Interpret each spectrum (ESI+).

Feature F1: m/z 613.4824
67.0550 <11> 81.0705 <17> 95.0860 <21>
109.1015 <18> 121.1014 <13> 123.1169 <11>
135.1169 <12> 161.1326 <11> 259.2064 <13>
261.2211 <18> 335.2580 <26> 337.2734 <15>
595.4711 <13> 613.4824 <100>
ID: Ion C39H65O5+, likely [M+H]+ of C39H64O5; structure open. Likely class: Glycerolipids. Confidence 0.98. Observed at 7.8 min.

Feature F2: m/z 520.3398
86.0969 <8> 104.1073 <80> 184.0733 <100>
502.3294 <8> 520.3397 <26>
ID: [M+H]+ of LPC 18:2, C26H50NO7P (rule-based lipid annotation). Observed at 8.0 min.

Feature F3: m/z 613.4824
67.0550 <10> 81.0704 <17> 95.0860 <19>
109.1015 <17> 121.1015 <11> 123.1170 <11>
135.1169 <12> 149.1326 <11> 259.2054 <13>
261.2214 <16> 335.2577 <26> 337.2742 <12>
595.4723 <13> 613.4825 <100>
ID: Ion C39H65O5+, likely [M+H]+ of C39H64O5; structure open. Likely class: Glycerolipids. Confidence 0.98. Observed at 7.8 min.

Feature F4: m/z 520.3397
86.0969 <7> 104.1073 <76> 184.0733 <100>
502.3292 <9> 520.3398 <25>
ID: [M+H]+ of LPC 18:2, C26H50NO7P (rule-based lipid annotation). Observed at 8.0 min.

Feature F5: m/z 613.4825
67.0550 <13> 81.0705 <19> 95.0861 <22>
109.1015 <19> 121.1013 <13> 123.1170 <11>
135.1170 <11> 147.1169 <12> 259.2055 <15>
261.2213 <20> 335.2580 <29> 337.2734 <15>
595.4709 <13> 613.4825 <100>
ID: Ion C39H65O5+, likely [M+H]+ of C39H64O5; structure open. Confidence 0.98. Observed at 7.9 min.

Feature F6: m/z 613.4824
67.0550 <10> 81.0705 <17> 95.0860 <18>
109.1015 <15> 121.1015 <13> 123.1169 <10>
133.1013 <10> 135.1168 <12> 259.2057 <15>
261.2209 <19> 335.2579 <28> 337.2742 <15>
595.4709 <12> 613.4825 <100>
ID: Ion C39H65O5+, likely [M+H]+ of C39H64O5; structure open. Likely class: Glycerolipids. Confidence 0.98. Observed at 7.7 min.

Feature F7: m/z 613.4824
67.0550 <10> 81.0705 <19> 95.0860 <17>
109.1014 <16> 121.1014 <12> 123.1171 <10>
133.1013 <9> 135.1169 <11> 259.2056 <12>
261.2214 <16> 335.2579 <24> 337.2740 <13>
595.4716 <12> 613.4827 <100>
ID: Ion C39H65O5+, likely [M+H]+ of C39H64O5; structure open. Likely class: Glycerolipids. Confidence 0.98. Observed at 7.7 min.

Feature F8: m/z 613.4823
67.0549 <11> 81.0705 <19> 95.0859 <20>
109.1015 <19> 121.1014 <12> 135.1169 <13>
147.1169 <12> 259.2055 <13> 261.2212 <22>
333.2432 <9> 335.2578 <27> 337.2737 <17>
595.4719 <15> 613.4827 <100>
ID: Ion C39H65O5+, likely [M+H]+ of C39H64O5; structure open. Confidence 0.98. Observed at 8.0 min.

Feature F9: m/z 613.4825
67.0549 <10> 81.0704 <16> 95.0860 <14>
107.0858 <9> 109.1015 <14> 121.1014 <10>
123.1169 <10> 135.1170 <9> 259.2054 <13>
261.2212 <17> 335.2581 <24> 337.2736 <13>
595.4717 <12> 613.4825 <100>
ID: Ion C39H65O5+, likely [M+H]+ of C39H64O5; structure open. Likely class: Glycerolipids. Confidence 0.98. Observed at 7.6 min.

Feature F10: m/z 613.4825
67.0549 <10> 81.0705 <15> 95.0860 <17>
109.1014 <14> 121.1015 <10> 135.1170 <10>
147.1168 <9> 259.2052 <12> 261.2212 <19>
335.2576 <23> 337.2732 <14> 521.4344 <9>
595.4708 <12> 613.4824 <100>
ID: Ion C39H65O5+, likely [M+H]+ of C39H64O5; structure open. Likely class: Glycerolipids. Confidence 0.98. Observed at 7.6 min.

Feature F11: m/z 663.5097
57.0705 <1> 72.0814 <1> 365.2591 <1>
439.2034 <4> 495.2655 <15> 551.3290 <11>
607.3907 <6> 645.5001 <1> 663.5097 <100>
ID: Not annotated. Observed at 7.7 min.

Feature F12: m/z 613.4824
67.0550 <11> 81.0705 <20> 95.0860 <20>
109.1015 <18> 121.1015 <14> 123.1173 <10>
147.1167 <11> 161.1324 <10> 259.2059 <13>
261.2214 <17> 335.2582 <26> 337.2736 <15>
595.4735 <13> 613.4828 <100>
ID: Ion C39H65O5+, likely [M+H]+ of C39H64O5; structure open. Likely class: Glycerolipids. Confidence 0.98. Observed at 7.9 min.

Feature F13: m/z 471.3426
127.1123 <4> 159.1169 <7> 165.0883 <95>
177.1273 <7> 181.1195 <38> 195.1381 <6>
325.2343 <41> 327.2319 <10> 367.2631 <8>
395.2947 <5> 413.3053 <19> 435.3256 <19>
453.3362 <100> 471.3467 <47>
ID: No annotation. Observed at 7.7 min.

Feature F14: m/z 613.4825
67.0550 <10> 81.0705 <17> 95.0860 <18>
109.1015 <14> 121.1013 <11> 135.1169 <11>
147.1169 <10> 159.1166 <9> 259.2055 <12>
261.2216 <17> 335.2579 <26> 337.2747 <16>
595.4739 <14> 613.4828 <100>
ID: Ion C39H65O5+, likely [M+H]+ of C39H64O5; structure open. Likely class: Glycerolipids. Confidence 0.98. Observed at 8.0 min.

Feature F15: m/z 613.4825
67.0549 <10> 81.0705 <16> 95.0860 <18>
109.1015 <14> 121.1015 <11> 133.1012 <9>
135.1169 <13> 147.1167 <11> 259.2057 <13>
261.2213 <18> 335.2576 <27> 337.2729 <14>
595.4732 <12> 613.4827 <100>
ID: Ion C39H65O5+, likely [M+H]+ of C39H64O5; structure open. Likely class: Glycerolipids. Confidence 0.98. Observed at 7.8 min.

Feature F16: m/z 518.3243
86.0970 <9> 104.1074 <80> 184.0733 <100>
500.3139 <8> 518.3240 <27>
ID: Lipid: LPC 18:3 (C26H48NO7P, [M+H]+). Observed at 7.6 min.

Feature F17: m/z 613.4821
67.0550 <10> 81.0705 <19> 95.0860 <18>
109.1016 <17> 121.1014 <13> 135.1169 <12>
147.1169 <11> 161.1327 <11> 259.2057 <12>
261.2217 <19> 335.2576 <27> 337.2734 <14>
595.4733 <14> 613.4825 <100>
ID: Ion C39H65O5+, likely [M+H]+ of C39H64O5; structure open. Likely class: Glycerolipids. Confidence 0.98. Observed at 8.0 min.

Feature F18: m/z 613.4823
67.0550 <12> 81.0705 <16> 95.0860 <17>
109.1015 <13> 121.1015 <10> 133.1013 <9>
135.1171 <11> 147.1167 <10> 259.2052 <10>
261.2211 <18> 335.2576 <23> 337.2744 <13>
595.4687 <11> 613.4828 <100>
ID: Ion C39H65O5+, likely [M+H]+ of C39H64O5; structure open. Likely class: Glycerolipids. Confidence 0.98. Observed at 7.9 min.

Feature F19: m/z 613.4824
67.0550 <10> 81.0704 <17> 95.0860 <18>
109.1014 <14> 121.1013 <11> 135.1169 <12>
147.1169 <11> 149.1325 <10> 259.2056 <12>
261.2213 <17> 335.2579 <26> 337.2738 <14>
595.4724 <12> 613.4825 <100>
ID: Ion C39H65O5+, likely [M+H]+ of C39H64O5; structure open. Likely class: Glycerolipids. Confidence 0.98. Observed at 7.7 min.

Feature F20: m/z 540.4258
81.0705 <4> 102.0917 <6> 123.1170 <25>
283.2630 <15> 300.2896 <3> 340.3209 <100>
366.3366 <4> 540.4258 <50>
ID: Composition C31H58NO6+; not identified further. Likely class: Fatty Acyls. Confidence 0.99. Observed at 7.6 min.

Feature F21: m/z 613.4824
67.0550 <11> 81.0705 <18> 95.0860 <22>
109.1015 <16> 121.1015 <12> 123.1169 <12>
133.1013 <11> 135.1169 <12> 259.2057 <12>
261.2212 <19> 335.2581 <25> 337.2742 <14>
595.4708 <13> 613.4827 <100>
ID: Ion C39H65O5+, likely [M+H]+ of C39H64O5; structure open. Likely class: Glycerolipids. Confidence 0.98. Observed at 7.8 min.

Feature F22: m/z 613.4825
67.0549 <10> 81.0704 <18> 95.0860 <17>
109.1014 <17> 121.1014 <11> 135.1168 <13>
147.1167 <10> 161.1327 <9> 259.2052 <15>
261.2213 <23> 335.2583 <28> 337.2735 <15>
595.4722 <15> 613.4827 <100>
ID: Ion C39H65O5+, likely [M+H]+ of C39H64O5; structure open. Confidence 0.98. Observed at 7.9 min.

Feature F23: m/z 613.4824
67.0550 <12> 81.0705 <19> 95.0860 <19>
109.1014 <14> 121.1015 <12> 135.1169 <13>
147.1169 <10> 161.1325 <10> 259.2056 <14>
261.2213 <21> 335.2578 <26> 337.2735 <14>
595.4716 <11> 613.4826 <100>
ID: Ion C39H65O5+, likely [M+H]+ of C39H64O5; structure open. Likely class: Glycerolipids. Confidence 0.98. Observed at 7.7 min.

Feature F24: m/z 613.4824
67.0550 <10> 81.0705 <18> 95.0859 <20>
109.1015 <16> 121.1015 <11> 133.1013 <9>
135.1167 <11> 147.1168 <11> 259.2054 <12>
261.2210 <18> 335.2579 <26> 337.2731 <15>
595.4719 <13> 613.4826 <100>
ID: Ion C39H65O5+, likely [M+H]+ of C39H64O5; structure open. Confidence 0.98. Observed at 7.9 min.

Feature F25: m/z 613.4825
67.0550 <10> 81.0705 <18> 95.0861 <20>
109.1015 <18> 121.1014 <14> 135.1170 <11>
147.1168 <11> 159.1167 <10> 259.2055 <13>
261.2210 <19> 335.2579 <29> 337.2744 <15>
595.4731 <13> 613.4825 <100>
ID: Ion C39H65O5+, likely [M+H]+ of C39H64O5; structure open. Likely class: Glycerolipids. Confidence 0.98. Observed at 7.6 min.

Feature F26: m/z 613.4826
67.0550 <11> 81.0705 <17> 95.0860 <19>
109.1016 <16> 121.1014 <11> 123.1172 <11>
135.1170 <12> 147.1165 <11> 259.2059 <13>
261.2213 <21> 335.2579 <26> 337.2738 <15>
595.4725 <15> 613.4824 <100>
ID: Ion C39H65O5+, likely [M+H]+ of C39H64O5; structure open. Likely class: Glycerolipids. Confidence 0.98. Observed at 7.8 min.

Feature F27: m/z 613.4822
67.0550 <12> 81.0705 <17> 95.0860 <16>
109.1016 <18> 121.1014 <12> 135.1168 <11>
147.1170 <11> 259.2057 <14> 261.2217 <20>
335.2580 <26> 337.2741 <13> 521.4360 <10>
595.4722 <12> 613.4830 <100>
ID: Ion C39H65O5+, likely [M+H]+ of C39H64O5; structure open. Likely class: Glycerolipids. Confidence 0.98. Observed at 7.9 min.

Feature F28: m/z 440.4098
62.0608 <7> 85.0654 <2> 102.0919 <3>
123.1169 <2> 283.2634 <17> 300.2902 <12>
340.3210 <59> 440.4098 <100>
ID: Ion C27H54NO3+, likely [M+H]+ of C27H53NO3; structure open. Confidence 0.97. Observed at 7.6 min.
Structure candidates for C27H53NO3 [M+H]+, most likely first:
CCCCCCCCCCCCCCCC(=O)OCCN1C(C)(C)CC(O)CC1(C)C (in silico) 20%
none of these 80%

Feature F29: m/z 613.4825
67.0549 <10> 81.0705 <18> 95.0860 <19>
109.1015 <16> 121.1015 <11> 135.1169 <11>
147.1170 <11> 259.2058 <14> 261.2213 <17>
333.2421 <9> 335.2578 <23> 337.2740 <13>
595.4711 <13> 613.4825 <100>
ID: Ion C39H65O5+, likely [M+H]+ of C39H64O5; structure open. Likely class: Glycerolipids. Confidence 0.98. Observed at 7.7 min.

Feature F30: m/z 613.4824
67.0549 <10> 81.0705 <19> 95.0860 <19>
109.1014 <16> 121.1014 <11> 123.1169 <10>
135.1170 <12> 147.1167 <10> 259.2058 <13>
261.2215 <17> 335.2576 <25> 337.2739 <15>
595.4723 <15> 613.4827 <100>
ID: Ion C39H65O5+, likely [M+H]+ of C39H64O5; structure open. Likely class: Glycerolipids. Confidence 0.98. Observed at 7.7 min.

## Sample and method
Organism or sample type: Coffea arabica
Acquired on: Orbitrap Fusion
Material: leaf
Setting: botanical garden, adult live plants
Project: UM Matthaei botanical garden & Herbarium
